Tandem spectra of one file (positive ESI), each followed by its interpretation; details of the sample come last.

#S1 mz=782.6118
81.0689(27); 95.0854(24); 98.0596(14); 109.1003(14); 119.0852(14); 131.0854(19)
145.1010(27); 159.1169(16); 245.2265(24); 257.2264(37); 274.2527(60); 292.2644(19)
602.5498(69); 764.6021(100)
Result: C45H84NO9+; most likely C45H83NO9 as [M+H]+. No structure assigned. Class: Sphingolipids. (p = 0.95). Elutes at 1198 s.
Peaks:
  81.0689 C6H9+
  95.0854 C7H11+
  98.0596 C5H8NO+
  109.1003 C8H13+
  119.0852 C9H11+
  131.0854 C10H11+
  145.1010 C11H13+
  159.1169 C12H15+
  257.2264 C19H29+
  274.2527 C19H32N+
  602.5498 C39H72NO3+
  764.6021 C45H82NO8+ loss of H2O

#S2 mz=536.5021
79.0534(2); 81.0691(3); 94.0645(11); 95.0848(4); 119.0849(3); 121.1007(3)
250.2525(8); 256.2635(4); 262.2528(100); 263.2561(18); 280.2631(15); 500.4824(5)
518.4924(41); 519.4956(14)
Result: C34H66NO3+; most likely C34H65NO3 as [M+H]+. No structure assigned. Class: Sphingolipids. (p = 0.97). Elutes at 1291 s.
Peaks:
  94.0645 C6H8N+
  250.2525 C17H32N+
  262.2528 C18H32N+
  280.2631 C18H34NO+
  518.4924 C34H64NO2+ loss of H2O

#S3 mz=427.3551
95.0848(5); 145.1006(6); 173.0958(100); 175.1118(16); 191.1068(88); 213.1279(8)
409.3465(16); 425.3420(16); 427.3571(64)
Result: C29H47O2+; most likely C29H46O2 as [M+H]+. No structure assigned. Class: Steroids and steroid derivatives. (p = 0.97). Elutes at 1086 s.
Peaks:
  95.0848 C7H11+
  145.1006 C11H13+
  173.0958 C12H13O+
  175.1118 C12H15O+
  191.1068 C12H15O2+
  427.3571 precursor
Ranked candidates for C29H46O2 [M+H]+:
  CCC(CCC(C)C1CCC2C3=C(CCC21C)C1(C)CCC(O)CC1=CC3=O)C(C)C: 31%
  other: 69%

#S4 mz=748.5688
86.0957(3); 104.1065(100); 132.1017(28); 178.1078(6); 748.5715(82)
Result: Ion formula probably C44H78NO8+. Elutes at 1294 s.
Peaks:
  104.1065 C5H14NO+
  132.1017 C6H14NO2+
  748.5715 precursor

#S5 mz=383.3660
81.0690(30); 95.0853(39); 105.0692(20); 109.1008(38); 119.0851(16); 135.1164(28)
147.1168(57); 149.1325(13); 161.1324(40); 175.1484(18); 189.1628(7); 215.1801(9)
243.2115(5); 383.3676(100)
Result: Composition C28H47+; not identified further. Class: Steroids and steroid derivatives. (p = 1.00). Elutes at 1322 s.
Peaks:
  81.0690 C6H9+
  95.0853 C7H11+
  105.0692 C8H9+
  109.1008 C8H13+
  119.0851 C9H11+
  135.1164 C10H15+
  147.1168 C11H15+
  149.1325 C11H17+
  161.1324 C12H17+
  175.1484 C13H19+
  189.1628 C14H21+
  383.3676 precursor

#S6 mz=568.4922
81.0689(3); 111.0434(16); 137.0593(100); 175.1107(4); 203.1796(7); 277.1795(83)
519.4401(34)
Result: Level 4: C34H66NO5+. Elutes at 1355 s.
Peaks:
  111.0434 C6H7O2+
  137.0593 C8H9O2+
  175.1107 C12H15O+
  203.1796 C15H23+
  277.1795 C17H25O3+
  519.4401 C33H59O4+ loss of CH7NO

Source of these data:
Sample origin: Montastraea cavernosa
MS platform: impact II
Preparation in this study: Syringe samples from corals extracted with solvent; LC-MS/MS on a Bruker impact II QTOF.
Material: coral syringe sample
Treatment: control paste
Dataset: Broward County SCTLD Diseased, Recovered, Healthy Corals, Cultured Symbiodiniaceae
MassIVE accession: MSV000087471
